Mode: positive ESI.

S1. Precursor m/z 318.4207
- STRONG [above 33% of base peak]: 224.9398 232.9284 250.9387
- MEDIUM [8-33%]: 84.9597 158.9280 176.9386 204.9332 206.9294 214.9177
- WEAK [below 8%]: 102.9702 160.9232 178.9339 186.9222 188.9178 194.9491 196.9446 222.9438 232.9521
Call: No annotation. Elutes at 55 s.

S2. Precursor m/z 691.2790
- STRONG [above 33% of base peak]: 110.0601 [C6H8NO+] 125.0710 [C6H9N2O+]
- MEDIUM [8-33%]: 83.0604 [C4H7N2+] 152.0706 [C8H10NO2+] 169.0973 [C8H13N2O2+] 187.1075 [C8H15N2O3+]
- WEAK [below 8%]: 82.0651 83.0492 [C5H7O+] 84.0446 [C4H6NO+] 119.9523 128.0707 151.0865 178.0201 597.6371
Call: Level 4: C23H51N2O19S+. Elutes at 59 s.

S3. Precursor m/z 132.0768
- STRONG [above 33% of base peak]: 90.0550 [C3H8NO2+ (CH2N2 lost)] 132.0768 [C4H10N3O2+ (precursor)]
- MEDIUM [8-33%]: 114.0663 [C4H8N3O+ (H2O lost)] 115.0503 [C4H7N2O2+ (NH3 lost)] 122.0193
- WEAK [below 8%]: 86.0349 86.0602 86.0965 87.0442 88.0043 89.0021 90.9478 97.0090 99.0033 113.9638 114.0913 115.9642 121.9662
Call: Likely formula C4H9N3O2 ([M+H]+, ion C4H10N3O2+). Elutes at 63 s.
Structure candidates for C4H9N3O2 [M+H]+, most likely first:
  Creatine, CN(CC(=O)O)C(=N)N 15%
  3-Guanidinopropionic acid, NC(N)=NCCC(=O)O 8%
  2-carbamimidamidopropanoic acid, CC(NC(=N)N)C(=O)O 5%
  3-(hydrazinylmethylideneamino)propanoic acid, NN=CNCCC(=O)O 4%
  other 68%

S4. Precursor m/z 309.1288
- STRONG [above 33% of base peak]: 84.0445 [C4H6NO+] 96.0444 [C5H6NO+] 126.0550 [C6H8NO2+] 144.0656 [C6H10NO3+] 162.0763 273.1078 [C11H17N2O6+ (2 H2O lost)] 291.1184 [C11H19N2O7+ (H2O lost)]
- MEDIUM [8-33%]: 130.0499 [C5H8NO3+] 196.0608 213.0875 256.0826 309.1263 [C11H21N2O8+ (precursor)]
- WEAK [below 8%]: 85.0285 [C4H5O2+] 97.0286 [C5H5O2+] 98.0603 [C5H8NO+] 153.0663 [C7H9N2O2+] 180.0864 210.0763
Call: Level 3: related to the [M+H]+ ion of Muramic acid, CC(OC1C(N)C(O)OC(CO)C1O)C(=O)O, with +C2H3NO (+57.0215 Da). Likely C11H20N2O8, observed as [M+H]+. Treat the relationship as a lead only. Elutes at 63 s.

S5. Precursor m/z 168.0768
- STRONG [above 33% of base peak]: 112.0506 [C4H6N3O+ (C3H4O lost)] 150.0663 [C7H8N3O+ (H2O lost)] 168.0771 [C7H10N3O2+ (precursor)]
- WEAK [below 8%]: 77.0224 84.9597 85.9633 94.0652 102.0550 [C4H8NO2+ (C3H2N2 lost)] 102.9703 108.0445 [C6H6NO+ (CH4N2O lost)] 116.9660 126.0552 [C6H8NO2+ (CH2N2 lost)] 126.0663 [C5H8N3O+ (C2H2O lost)] 139.9820 140.9720 144.9609 151.0228 153.0893
Call: Likely formula C7H9N3O2 ([M+H]+, ion C7H10N3O2+). Elutes at 66 s.

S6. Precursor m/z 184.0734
- STRONG [above 33% of base peak]: 86.0965 [C5H12N+ (H3PO4 lost)] 184.0733 [C5H15NO4P+ (precursor)]
- MEDIUM [8-33%]: 124.9998 [C2H6O4P+ (C3H9N lost)]
- WEAK [below 8%]: 84.0526 86.0319 98.9842 [H4O4P+ (C5H11N lost)] 104.1070 110.0711 112.0475 130.0581 156.0767
Call: Best structure, with high confidence: Phosphocholine, C[N+](C)(C)CCOP(=O)([O-])O (C5H15NO4P, [M]+). Elutes at 66 s.
Structure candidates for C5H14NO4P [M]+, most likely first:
  Phosphocholine, C[N+](C)(C)CCOP(=O)([O-])O 95%
  other 5%

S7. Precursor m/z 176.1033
- STRONG [above 33% of base peak]: 113.0709 [C5H9N2O+ (CH5NO2 lost)] 159.0765 [C6H11N2O3+ (NH3 lost)]
- MEDIUM [8-33%]: 114.0550 [C5H8NO2+ (CH6N2O lost)] 115.0866 [C5H11N2O+ (CH3NO2 lost)] 116.0455 116.0706 [C5H10NO2+ (CH4N2O lost)] 118.0862 125.0025
- WEAK [below 8%]: 86.0601 [C4H8NO+ (C2H6N2O2 lost)] 87.0441 97.0074 98.0601 106.9919 132.0366 141.0657 [C6H9N2O2+ (H2O + NH3 lost)] 158.0027 158.0812 176.1048 [C6H14N3O3+ (precursor)]
Call: Level 3: C6H13N3O3 | [M+H]+ | Citrulline or isomer | NC(=O)NCCCC(N)C(=O)O. Class: Carboxylic acids and derivatives. Elutes at 67 s.

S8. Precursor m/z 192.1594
- STRONG [above 33% of base peak]: 174.1490 [C9H20NO2+ (H2O lost)] 192.1595 [C9H22NO3+ (precursor)]
- MEDIUM [8-33%]: 98.0965 [C6H12N+ (C3H10O3 lost)] 116.1071 [C6H14NO+ (C3H8O2 lost)] 123.9644 156.1384 [C9H18NO+ (2 H2O lost)]
- WEAK [below 8%]: 81.0700 [C6H9+] 86.0602 96.0810 [C6H10N+ (C3H12O3 lost)] 105.9536 112.1118 114.0913 [C6H12NO+ (C3H10O2 lost)] 128.0228 129.0308 134.1174 138.1277 [C9H16N+ (3 H2O lost)] 146.9804
Call: C9H21NO3, seen as [M+H]+. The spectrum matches Triisopropanolamine, CC(O)CN(CC(C)O)CC(C)O (MSI level 2). No standard was run, so an isomer is possible. Elutes at 67 s.

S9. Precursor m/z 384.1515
- STRONG [above 33% of base peak]: 126.0550 [C6H8NO2+] 138.0550 [C7H8NO2+] 186.0762 [C8H12NO4+] 204.0869 [C8H14NO5+]
- MEDIUM [8-33%]: 84.0445 [C4H6NO+] 144.0657 [C6H10NO3+] 168.0656 [C8H10NO3+]
- WEAK [below 8%]: 85.0285 96.0444 [C5H6NO+] 97.0282 98.0600 [C5H8NO+] 109.0281 127.0389 162.0758 183.0441
Call: [M+H]+ of C14H25NO11: Gal.beta.1-4GlcNAc, CC(=O)NC1C(O)OC(CO)C(OC2OC(CO)C(O)C(O)C2O)C1O, or an isomer much like it. Likely class: Organooxygen compounds. Elutes at 69 s.
Structure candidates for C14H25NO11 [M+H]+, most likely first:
  Gal.beta.1-4GlcNAc, CC(=O)NC1C(O)OC(CO)C(OC2OC(CO)C(O)C(O)C2O)C1O 28%
  Glycan Lacto-N-biose, CC(=O)NC1C(O)OC(CO)C(O)C1OC1OC(CO)C(O)C(O)C1O 14%
  beta-Galp-(1->6)-GlcNAcp, CC(=O)NC1C(O)OC(COC2OC(CO)C(O)C(O)C2O)C(O)C1O 7%
  beta-GalpNAc-(1->2)-Galp, CC(=O)NC1C(OC2C(O)OC(CO)C(O)C2O)OC(CO)C(O)C1O 3%
  other 48%

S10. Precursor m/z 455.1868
- STRONG [above 33% of base peak]: 126.0551 [C6H8NO2+] 138.0549 [C7H8NO2+] 186.0765 [C8H12NO4+] 276.1074 [C11H18NO7+]
- MEDIUM [8-33%]: 84.0446 [C4H6NO+] 144.0654 [C6H10NO3+] 162.0766 [C6H12NO4+] 168.0661 [C8H10NO3+]
- WEAK [below 8%]: 98.0598 113.0346 [C4H5N2O2+] 127.0385 180.0874 230.0831
Call: [M+H]+ of C17H30N2O12: (NAG)(MUR)-None, CC(=O)NC1C(OC2C(CO)OC(O)C(N)C2OC(C)C(=O)O)OC(CO)C(O)C1O, or an isomer much like it. Likely class: Organooxygen compounds. Elutes at 70 s.

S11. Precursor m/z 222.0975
- STRONG [above 33% of base peak]: 126.0550 [C6H8NO2+ (C2H8O4 lost)] 138.0550 [C7H8NO2+ (CH8O4 lost)] 144.0656 [C6H10NO3+ (C2H6O3 lost)]
- MEDIUM [8-33%]: 84.0445 [C4H6NO+] 96.0444 [C5H6NO+] 98.0601 [C5H8NO+] 168.0657 [C8H10NO3+ (3 H2O lost)] 186.0763 [C8H12NO4+ (2 H2O lost)] 204.0872 [C8H14NO5+ (H2O lost)]
- WEAK [below 8%]: 81.0338 [C5H5O+] 97.0284 [C5H5O2+] 108.0444 109.0286 [C6H5O2+] 126.0254 127.0389 [C6H7O3+ (C2H9NO3 lost)] 149.0125 191.0227 222.0959 [C8H16NO6+ (precursor)]
Call: [M+H]+, C8H15NO6, O=C(C)NC1C(O)OC(CO)C(O)C1O, N-acetylglucosamine [level 2] The isomer N-Acetyl-D-Mannosamine (CC(=O)NC(C=O)C(O)C(O)C(O)CO) fits about as well. Class: Organic oxygen compounds > Organooxygen compounds. Elutes at 70 s.

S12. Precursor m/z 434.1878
- STRONG [above 33% of base peak]: 85.0285 [C4H5O2+] 93.0547 [C3H9O3+]
- MEDIUM [8-33%]: 75.0443 [C3H7O2+] 97.0286 [C5H5O2+] 127.0392 [C6H7O3+] 145.0496 [C6H9O4+] 163.0601 [C6H11O5+]
- WEAK [below 8%]: 87.0440 91.0391 [C3H7O3+] 200.0432 255.1075 [C9H19O8+] 263.0603 276.1321
Call: Likely formula C15H28O13 ([M+NH4]+, ion C15H32NO13+). Likely class: Glycerolipids. Elutes at 72 s.
Structure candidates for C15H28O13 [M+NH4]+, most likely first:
  OCC(O)COC1OC(COC2OC(CO)C(O)C(O)C2O)C(O)C(O)C1O 9%
  OCC1OC(OCC(O)COC2OC(CO)C(O)C(O)C2O)C(O)C(O)C1O 5%
  2-(D-glucopyranosyloxy)-3-hydroxypropyl D-galactopyranoside, OCC(COC1OC(CO)C(O)C(O)C1O)OC1OC(CO)C(O)C(O)C1O 4%
  other 82%

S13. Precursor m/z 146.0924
- STRONG [above 33% of base peak]: 86.0602 [C4H8NO+ (CH4N2O lost)] 87.0442 [C4H7O2+ (CH5N3 lost)] 146.0925 [C5H12N3O2+ (precursor)]
- MEDIUM [8-33%]: 104.0706 [C4H10NO2+ (CH2N2 lost)] 128.0819 [C5H10N3O+ (H2O lost)]
- WEAK [below 8%]: 99.0805 111.0553 [C5H7N2O+ (H2O + NH3 lost)] 118.9676 121.9663 128.1067 129.0659 [C5H9N2O2+ (NH3 lost)]
Call: 4-guanidinobutanoic acid, C5H11N3O2, [M+H]+, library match (level 2). SMILES N=C(N)NCCCC(=O)O. Class: Organic acids and derivatives > Carboxylic acids and derivatives. Elutes at 74 s.

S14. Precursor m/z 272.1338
- STRONG [above 33% of base peak]: 85.0285 [C4H5O2+] 91.0390 [C3H7O3+] 93.0547 [C3H9O3+] 145.0496 [C6H9O4+]
- MEDIUM [8-33%]: 75.0443 [C3H7O2+] 97.0285 [C5H5O2+] 127.0390 [C6H7O3+] 163.0602 [C6H11O5+]
- WEAK [below 8%]: 81.0338 99.0440 109.0285 115.0390 144.1019 191.0390 255.1074
Call: Composition C9H22NO8+; not identified further. Likely class: Glycerolipids. Elutes at 76 s.

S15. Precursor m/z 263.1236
- STRONG [above 33% of base peak]: 138.0549 [C7H8NO2+]
- MEDIUM [8-33%]: 126.0550 [C6H8NO2+] 144.0655 [C6H10NO3+] 168.0655 [C8H10NO3+ (C2H9NO3 lost)] 186.0762 [C8H12NO4+ (C2H7NO2 lost)] 245.1128 [C10H17N2O5+ (H2O lost)]
- WEAK [below 8%]: 84.0446 [C4H6NO+] 96.0444 [C5H6NO+] 97.0284 98.0599 [C5H8NO+] 125.0708 127.0384 128.0704 185.0922 186.0399 [C7H8NO5+ (C3H11NO lost)] 204.0499 [C7H10NO6+ (C3H9N lost)] 237.9075 263.1249 [C10H19N2O6+ (precursor)]
Call: Likely formula C10H18N2O6 ([M+H]+, ion C10H19N2O6+). Likely class: Organooxygen compounds. Elutes at 80 s.
Structure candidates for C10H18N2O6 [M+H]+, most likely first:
  CC(=O)NC1C(O)OC(CO)C(O)C1NC(C)=O 41%
  CC(=O)NC1OC(CO)C(O)C(O)C1NC(C)=O 33%
  CC(=O)NC(C=O)C(NC(C)=O)C(O)C(O)CO 4%
  CC(=O)NCC1OC(O)C(NC(C)=O)C(O)C1O 3%
  other 19%

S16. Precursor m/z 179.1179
- STRONG [above 33% of base peak]: 132.0808 [C9H10N+ (CH5NO lost)] 148.0757 [C9H10NO+ (CH5N lost)] 179.1178 [C10H15N2O+ (precursor)]
- MEDIUM [8-33%]: 106.0287 [C6H4NO+ (C4H11N lost)] 130.0652 [C9H8N+ (CH7NO lost)]
- WEAK [below 8%]: 84.0809 [C5H10N+ (C5H5NO lost)] 106.0653 117.0574 118.0651 120.0808 [C8H10N+ (C2H5NO lost)] 122.0601 128.9508 146.0595 146.9616 147.0440 155.9747 161.1076 162.1151
Call: Composition C10H15N2O+; not identified further. Likely class: Pyridines and derivatives. Elutes at 83 s.

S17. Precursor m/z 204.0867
- STRONG [above 33% of base peak]: 84.0445 [C4H6NO+] 126.0550 [C6H8NO2+ (C2H6O3 lost)] 138.0550 [C7H8NO2+ (CH6O3 lost)]
- MEDIUM [8-33%]: 98.0600 [C5H8NO+] 121.9662 144.0656 [C6H10NO3+ (C2H4O2 lost)] 168.0656 [C8H10NO3+ (2 H2O lost)] 186.0763 [C8H12NO4+ (H2O lost)]
- WEAK [below 8%]: 81.0337 86.0965 [C5H12N+] 87.0998 96.0444 [C5H6NO+] 97.0285 104.0706 127.0390 145.0649 158.9537 204.0859 [C8H14NO5+ (precursor)]
Call: Composition C8H14NO5+; not identified further. Likely class: Organooxygen compounds. Elutes at 87 s.

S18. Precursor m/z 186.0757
- STRONG [above 33% of base peak]: 84.0445 [C4H6NO+] 126.0549 [C6H8NO2+ (C2H4O2 lost)] 144.0655 [C6H10NO3+ (C2H2O lost)]
- MEDIUM [8-33%]: 98.0601 [C5H8NO+ (C3H4O3 lost)] 150.0550 [C8H8NO2+ (2 H2O lost)] 162.9753 168.0655 [C8H10NO3+ (H2O lost)] 186.0758 [C8H12NO4+ (precursor)]
- WEAK [below 8%]: 81.0336 [C5H5O+] 85.0285 96.0443 108.0443 109.0284 [C6H5O2+ (C2H7NO2 lost)] 122.0600 [C7H8NO+ (CH2O2 + H2O lost)] 138.0549 [C7H8NO2+ (CH4O2 lost)] 140.0705 158.9536 168.1383
Call: Composition C8H12NO4+; not identified further. May be an in-source fragment of S17. Elutes at 87 s.

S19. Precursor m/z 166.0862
- STRONG [above 33% of base peak]: 120.0808 [C8H10N+ (CH2O2 lost)]
- MEDIUM [8-33%]: 166.0862 [C9H12NO2+ (precursor)]
- WEAK [below 8%]: 103.0542 [C8H7+ (CH5NO2 lost)] 107.0492 [C7H7O+ (C2H5NO lost)] 107.0604 124.0869 131.0492 [C9H7O+ (H2O + NH3 lost)] 148.0757 148.1120 149.0597 [C9H9O2+ (NH3 lost)] 149.0711
Call: Neutral formula C9H11NO2 ([M+H]+); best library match Phenylalanine, SMILES NC(Cc1ccccc1)C(=O)O. Belongs to Organic acids and derivatives / Carboxylic acids and derivatives. Elutes at 87 s.

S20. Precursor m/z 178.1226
- STRONG [above 33% of base peak]: 178.1230 [C11H16NO+ (precursor)]
- MEDIUM [8-33%]: 91.0543 [C7H7+ (C4H9NO lost)] 119.0492 [C8H7O+ (C3H9N lost)]
- WEAK [below 8%]: 90.9479 105.0449 120.0683 120.0806 121.0888 132.0641 132.0799 134.0966 136.0763 148.0996 155.0116 160.0757 160.1122 [C11H14N+ (H2O lost)] 173.0223 175.0011
Call: Likely formula C11H15NO ([M+H]+, ion C11H16NO+). Elutes at 88 s.

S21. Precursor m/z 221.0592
- STRONG [above 33% of base peak]: 186.0900 [C10H10N4+•] 221.0590 [C10H10ClN4+ (precursor)]
- MEDIUM [8-33%]: 185.0822 [C10H9N4+ (HCl lost)]
- WEAK [below 8%]: 107.0604 108.0682 159.0791 169.0636 170.0711 204.1381
Call: Likely formula C10H9ClN4 ([M+H]+, ion C10H10ClN4+). Elutes at 88 s.
Structure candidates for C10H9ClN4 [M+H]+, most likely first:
  4-N-(6-chloropyridazin-3-yl)benzene-1,4-diamine, Nc1ccc(Nc2ccc(Cl)nn2)cc1 15%
  4-N-(5-chloropyrimidin-2-yl)benzene-1,4-diamine, Nc1ccc(Nc2ncc(Cl)cn2)cc1 4%
  Nc1ccc(Nc2nccc(Cl)n2)cc1 (in silico) 3%
  other 78%

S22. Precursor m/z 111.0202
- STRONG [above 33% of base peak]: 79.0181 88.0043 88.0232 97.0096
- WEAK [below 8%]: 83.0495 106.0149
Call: No annotation. Elutes at 100 s.

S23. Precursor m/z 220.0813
- STRONG [above 33% of base peak]: 114.0548 [C5H8NO2+] 132.0654 [C5H10NO3+ (C3H4O3 lost)] 142.0499 [C6H8NO3+ (C2H6O3 lost)] 160.0608 [C6H10NO4+ (C2H4O2 lost)] 161.9611 178.0709 [C6H12NO5+ (C2H2O lost)] 179.9716 196.9395
- MEDIUM [8-33%]: 98.0604 [C5H8NO+] 112.0392 [C5H6NO2+] 113.0233 [C5H5O3+] 124.0393 [C6H6NO2+ (C2H8O4 lost)] 125.0232 [C6H5O3+ (C2H9NO3 lost)] 150.0763 [C5H12NO4+ (C3H2O2 lost)] 173.9612 191.9713 202.0710 [C8H12NO5+ (H2O lost)] 220.0816 [C8H14NO6+ (precursor)]
Call: Composition C8H14NO6+; not identified further. Elutes at 107 s.

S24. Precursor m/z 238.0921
- STRONG [above 33% of base peak]: 114.0550 [C5H8NO2+] 132.0656 [C5H10NO3+] 142.0499 [C6H8NO3+ (C2H8O4 lost)] 150.0762 [C5H12NO4+ (C3H4O3 lost)] 178.0710 [C6H12NO5+ (C2H4O2 lost)] 196.0816 [C6H14NO6+ (C2H2O lost)]
- MEDIUM [8-33%]: 96.0443 [C5H6NO+] 97.0284 [C5H5O2+] 98.0601 [C5H8NO+] 112.0394 [C5H6NO2+] 113.0232 [C5H5O3+] 124.0392 [C6H6NO2+] 125.0234 [C6H5O3+] 160.0605 [C6H10NO4+ (C2H6O3 lost)] 202.0711 [C8H12NO5+ (2 H2O lost)] 220.0816 [C8H14NO6+ (H2O lost)]
- WEAK [below 8%]: 115.0391 [C5H7O3+] 184.0611 [C8H10NO4+ (3 H2O lost)]
Call: Likely formula C8H15NO7 ([M+H]+, ion C8H16NO7+). Likely class: Carboxylic acids and derivatives. Elutes at 108 s.
Structure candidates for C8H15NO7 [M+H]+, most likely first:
  N-acetyl-glucosaminic acid, CC(=O)NC(C(=O)O)C(O)C(O)C(O)CO 27%
  CC(=O)OC(C(N)C(=O)O)C(O)C(O)CO (in silico) 4%
  CC(=O)OC(C(O)CO)C(O)C(N)C(=O)O (in silico) 4%
  other 65%

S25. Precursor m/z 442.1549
- STRONG [above 33% of base peak]: 126.0549 [C6H8NO2+] 204.0868 [C8H14NO5+]
- MEDIUM [8-33%]: 84.0445 [C4H6NO+] 138.0550 [C7H8NO2+] 144.0655 [C6H10NO3+] 186.0766 [C8H12NO4+]
- WEAK [below 8%]: 75.0407 94.0495 96.0444 168.0652 [C8H10NO3+]
Call: Likely formula C16H27NO13 ([M+H]+, ion C16H28NO13+). Likely class: Organooxygen compounds. Elutes at 122 s.
Structure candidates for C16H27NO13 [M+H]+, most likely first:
  CC(=O)NC1C(OC2C(O)CC(O)(C(=O)O)OC2C(O)CO)OC(CO)C(O)C1O 6%
  CC(=O)NC1C(OC(C(O)CC(=O)C(=O)O)C(O)C(O)CO)OC(CO)C(O)C1O 5%
  other 89%

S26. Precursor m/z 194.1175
- STRONG [above 33% of base peak]: 135.0441 [C8H7O2+ (C3H9N lost)] 194.1176 [C11H16NO2+ (precursor)]
- MEDIUM [8-33%]: 153.0140
- WEAK [below 8%]: 84.9598 107.0490 [C7H7O+ (C4H9NO lost)] 135.0033 136.0617 139.9820 142.9787 149.0596 150.0777 158.0193 165.0074 166.0111 170.9734 171.0129 171.0253 176.0299
Call: Composition C11H16NO2+; not identified further. Elutes at 123 s.

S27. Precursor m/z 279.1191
- STRONG [above 33% of base peak]: 219.0978 [C8H15N2O5+ (C2H4O2 lost)] 261.1078 [C10H17N2O6+ (H2O lost)]
- MEDIUM [8-33%]: 125.0710 [C6H9N2O+] 126.0550 [C6H8NO2+] 142.0502 [C6H8NO3+] 149.0229 [C8H5O3+] 160.0605 [C6H10NO4+] 201.0869 [C8H13N2O4+ (C2H6O3 lost)] 202.0710 [C8H12NO5+ (C2H7NO2 lost)] 237.1082 [C8H17N2O6+ (C2H2O lost)] 237.9083 255.8790
- WEAK [below 8%]: 83.0606 [C4H7N2+] 96.0446 [C5H6NO+] 125.0234 [C6H5O3+] 155.0820 [C7H11N2O2+] 174.0757 [C7H12NO4+] 228.9084
Call: Ion formula probably C10H19N2O7+. Elutes at 150 s.

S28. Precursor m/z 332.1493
- STRONG [above 33% of base peak]: 149.0598 [C9H9O2+]
- MEDIUM [8-33%]: 105.0334 [C7H5O+] 308.9005
- WEAK [below 8%]: 79.9138 285.8527 308.8692
Call: Composition C18H22NO5+; not identified further. Elutes at 159 s.

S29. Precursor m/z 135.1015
- STRONG [above 33% of base peak]: 81.0701 [C6H9+ (3 H2O lost)]
- MEDIUM [8-33%]: 79.0545 99.0804 [C6H11O+ (2 H2O lost)]
- WEAK [below 8%]: 84.9597 90.9476 91.0543 93.0701 96.9952 97.0078 102.9705 107.0491 107.0853 112.0280 117.0911 [C6H13O2+ (H2O lost)] 135.1017 [C6H15O3+ (precursor)]
Call: Likely formula C6H14O3 ([M+H]+, ion C6H15O3+). Elutes at 171 s.
Structure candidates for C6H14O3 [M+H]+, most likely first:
  1,2,6-Hexanetriol, OCCCCC(O)CO 35%
  3-methylpentane-1,2,4-triol, CC(O)C(C)C(O)CO 5%
  hexane-1,2,4-triol, CCC(O)CC(O)CO 5%
  Trimethylolpropane, CCC(CO)(CO)CO 5%
  other 50%
